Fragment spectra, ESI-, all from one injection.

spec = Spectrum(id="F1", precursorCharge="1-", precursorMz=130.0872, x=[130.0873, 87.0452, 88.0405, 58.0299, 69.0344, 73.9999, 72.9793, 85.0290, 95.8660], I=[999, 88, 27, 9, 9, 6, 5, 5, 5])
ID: C6H12NO2-; most likely C6H13NO2 as [M-H]-. No structure assigned.
Peak assignments: 130.0873: C6H12NO2- (precursor); 88.0405: C3H6NO2- loss of C3H6; 87.0452: C4H7O2- loss of C2H5N; 85.0290: C4H5O2- loss of C2H7N; 69.0344: C4H5O- loss of C2H7NO; 58.0299: C2H4NO- loss of C4H8O

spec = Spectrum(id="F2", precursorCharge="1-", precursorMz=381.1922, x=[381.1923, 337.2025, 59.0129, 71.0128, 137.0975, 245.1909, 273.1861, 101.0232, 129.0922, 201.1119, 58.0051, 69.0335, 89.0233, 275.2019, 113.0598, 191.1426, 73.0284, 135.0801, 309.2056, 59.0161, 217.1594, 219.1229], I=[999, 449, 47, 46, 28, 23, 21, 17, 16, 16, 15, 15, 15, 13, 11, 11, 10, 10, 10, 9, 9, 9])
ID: C20H29O7-; most likely C20H30O7 as [M-H]-. No structure assigned.
Peak assignments: 381.1923: C20H29O7- (precursor); 337.2025: C19H29O5- loss of CO2; 273.1861: C18H25O2-; 245.1909: C17H25O-; 137.0975: C9H13O-; 59.0129: C2H3O2-

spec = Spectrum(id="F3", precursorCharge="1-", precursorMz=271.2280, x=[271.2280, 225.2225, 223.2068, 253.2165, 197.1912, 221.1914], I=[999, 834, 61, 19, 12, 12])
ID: Composition C16H31O3-; not identified further.
Peak assignments: 271.2280: C16H31O3- (precursor); 225.2225: C15H29O- loss of CH2O2; 223.2068: C15H27O- loss of CH4O2

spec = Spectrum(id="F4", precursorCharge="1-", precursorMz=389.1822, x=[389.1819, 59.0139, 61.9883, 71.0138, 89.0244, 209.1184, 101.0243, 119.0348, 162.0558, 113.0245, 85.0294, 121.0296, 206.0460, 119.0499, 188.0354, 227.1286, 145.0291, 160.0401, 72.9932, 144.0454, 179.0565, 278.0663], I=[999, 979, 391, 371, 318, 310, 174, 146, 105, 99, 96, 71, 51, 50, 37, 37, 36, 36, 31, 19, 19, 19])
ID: Composition C18H29O9-; not identified further.
Peak assignments: 389.1819: C18H29O9- (precursor); 209.1184: C12H17O3-; 121.0296: C7H5O2-; 119.0499: C8H7O-; 119.0348: C4H7O4-; 113.0245: C5H5O3-; 101.0243: C4H5O3-; 89.0244: C3H5O3-; 85.0294: C4H5O2-; 71.0138: C3H3O2-; 59.0139: C2H3O2-

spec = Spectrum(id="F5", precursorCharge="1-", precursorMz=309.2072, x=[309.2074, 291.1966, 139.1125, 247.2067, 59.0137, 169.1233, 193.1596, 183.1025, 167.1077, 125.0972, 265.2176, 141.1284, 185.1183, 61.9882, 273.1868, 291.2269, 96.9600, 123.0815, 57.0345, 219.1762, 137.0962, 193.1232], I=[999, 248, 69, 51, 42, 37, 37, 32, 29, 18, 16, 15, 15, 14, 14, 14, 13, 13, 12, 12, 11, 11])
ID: Composition C18H29O4-; not identified further.
Peak assignments: 309.2074: C18H29O4- (precursor); 291.1966: C18H27O3- loss of H2O; 273.1868: C18H25O2- loss of 2 H2O; 265.2176: C17H29O2- loss of CO2; 247.2067: C17H27O- loss of CH2O3; 219.1762: C15H23O- loss of C3H6O3; 193.1596: C13H21O-; 193.1232: C12H17O2-; 185.1183: C10H17O3-; 183.1025: C10H15O3-; 169.1233: C10H17O2-; 167.1077: C10H15O2-; 141.1284: C9H17O-; 139.1125: C9H15O-; 137.0962: C9H13O-; 125.0972: C8H13O-; 123.0815: C8H11O-; 59.0137: C2H3O2-; 57.0345: C3H5O-

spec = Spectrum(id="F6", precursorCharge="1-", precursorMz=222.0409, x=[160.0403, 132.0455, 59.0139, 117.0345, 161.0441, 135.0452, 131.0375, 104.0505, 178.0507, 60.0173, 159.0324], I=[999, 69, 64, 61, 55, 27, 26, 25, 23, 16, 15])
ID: C10H8NO5-; most likely C10H9NO5 as [M-H]-. No structure assigned.
Peak assignments: 160.0403: C9H6NO2- loss of CH2O3; 132.0455: C8H6NO- loss of C2H2O4; 117.0345: C8H5O-; 59.0139: C2H3O2-
Structure candidates for C10H9NO5 [M-H]-, most likely first: 7% 2,3-dihydro-3,5-dihydroxy-2-oxo-3-indoleacetic acid, O=C(O)CC1(O)C(=O)Nc2ccc(O)cc21; 4% Echinosporin, NC(=O)C1=CC2C3C=CC2(O)C(=O)OC3O1; 89% other

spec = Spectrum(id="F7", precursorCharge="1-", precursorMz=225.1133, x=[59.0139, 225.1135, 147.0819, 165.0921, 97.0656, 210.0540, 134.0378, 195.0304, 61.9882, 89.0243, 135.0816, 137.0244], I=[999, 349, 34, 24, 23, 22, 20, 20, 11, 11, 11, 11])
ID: C12H17O4-; most likely C12H18O4 as [M-H]-. No structure assigned.
Peak assignments: 225.1135: C12H17O4- (precursor); 59.0139: C2H3O2-
Structure candidates for C12H18O4 [M-H]-, most likely first: 42% 12-hydroxyjasmonic acid, O=C(O)CC1CCC(=O)C1CC=CCCO; 6% 4'-hydroxyjasmonic acid, CC(O)C=CCC1C(=O)CCC1CC(=O)O; 52% other

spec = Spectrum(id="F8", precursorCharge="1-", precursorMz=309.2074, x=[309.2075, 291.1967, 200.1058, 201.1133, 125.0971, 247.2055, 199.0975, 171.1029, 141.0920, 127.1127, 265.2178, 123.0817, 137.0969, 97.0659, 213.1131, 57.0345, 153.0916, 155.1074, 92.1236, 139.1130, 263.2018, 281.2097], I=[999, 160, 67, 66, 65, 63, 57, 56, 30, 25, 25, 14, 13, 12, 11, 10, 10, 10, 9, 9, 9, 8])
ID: Composition C18H29O4-; not identified further.
Peak assignments: 309.2075: C18H29O4- (precursor); 291.1967: C18H27O3- loss of H2O; 265.2178: C17H29O2- loss of CO2; 263.2018: C17H27O2- loss of CH2O2; 213.1131: C11H17O4- loss of C7H12; 201.1133: C10H17O4-; 199.0975: C10H15O4-; 171.1029: C9H15O3-; 155.1074: C9H15O2-; 153.0916: C9H13O2-; 141.0920: C8H13O2-; 139.1130: C9H15O-; 137.0969: C9H13O-; 127.1127: C8H15O-; 125.0971: C8H13O-; 123.0817: C8H11O-; 97.0659: C6H9O-; 57.0345: C3H5O-

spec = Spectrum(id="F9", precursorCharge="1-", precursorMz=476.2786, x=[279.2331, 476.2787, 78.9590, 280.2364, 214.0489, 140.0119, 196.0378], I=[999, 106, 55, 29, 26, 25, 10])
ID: C23H43NO7P-; most likely C23H44NO7P as [M-H]-. No structure assigned.
Peak assignments: 476.2787: C23H43NO7P- (precursor); 279.2331: C18H31O2-; 78.9590: O3P-

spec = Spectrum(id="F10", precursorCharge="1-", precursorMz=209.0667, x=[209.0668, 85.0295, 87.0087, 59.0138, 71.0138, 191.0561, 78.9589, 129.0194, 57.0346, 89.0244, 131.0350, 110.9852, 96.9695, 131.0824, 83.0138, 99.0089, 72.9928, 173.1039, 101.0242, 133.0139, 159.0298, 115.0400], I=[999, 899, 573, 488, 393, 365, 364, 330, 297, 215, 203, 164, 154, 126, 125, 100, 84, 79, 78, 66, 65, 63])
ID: C7H13O7-; most likely C7H14O7 as [M-H]-. No structure assigned.
Peak assignments: 209.0668: C7H13O7- (precursor); 191.0561: C7H11O6- loss of H2O; 159.0298: C6H7O5- loss of CH6O2; 133.0139: C4H5O5- loss of C3H8O2; 131.0350: C5H7O4- loss of C2H6O3; 129.0194: C5H5O4- loss of C2H8O3; 115.0400: C5H7O3- loss of C2H6O4; 101.0242: C4H5O3-; 99.0089: C4H3O3-; 89.0244: C3H5O3-; 87.0087: C3H3O3-; 85.0295: C4H5O2-; 83.0138: C4H3O2-; 72.9928: C2HO3-; 71.0138: C3H3O2-; 59.0138: C2H3O2-; 57.0346: C3H5O-
Structure candidates for C7H14O7 [M-H]-, most likely first: 12% 2,4,5,6-tetrahydroxy-3-methoxyhexanoic acid, COC(C(O)C(=O)O)C(O)C(O)CO (in silico); 3% COC(CO)C(O)C(O)C(O)C(=O)O (in silico); 85% other

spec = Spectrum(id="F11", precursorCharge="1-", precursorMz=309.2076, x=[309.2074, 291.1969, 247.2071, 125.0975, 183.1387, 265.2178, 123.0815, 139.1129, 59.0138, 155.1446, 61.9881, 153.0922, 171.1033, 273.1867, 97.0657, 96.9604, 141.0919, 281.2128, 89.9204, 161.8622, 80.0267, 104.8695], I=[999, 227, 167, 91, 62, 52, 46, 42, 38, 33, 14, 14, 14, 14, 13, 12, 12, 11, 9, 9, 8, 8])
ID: Composition C18H29O4-; not identified further.
Peak assignments: 309.2074: C18H29O4- (precursor); 291.1969: C18H27O3- loss of H2O; 281.2128: C17H29O3- loss of CO; 273.1867: C18H25O2- loss of 2 H2O; 265.2178: C17H29O2- loss of CO2; 247.2071: C17H27O- loss of CH2O3; 183.1387: C11H19O2-; 171.1033: C9H15O3-; 155.1446: C10H19O-; 153.0922: C9H13O2-; 141.0919: C8H13O2-; 139.1129: C9H15O-; 125.0975: C8H13O-; 123.0815: C8H11O-; 97.0657: C6H9O-; 59.0138: C2H3O2-

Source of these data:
Acquired on: Q Exactive Orbitrap
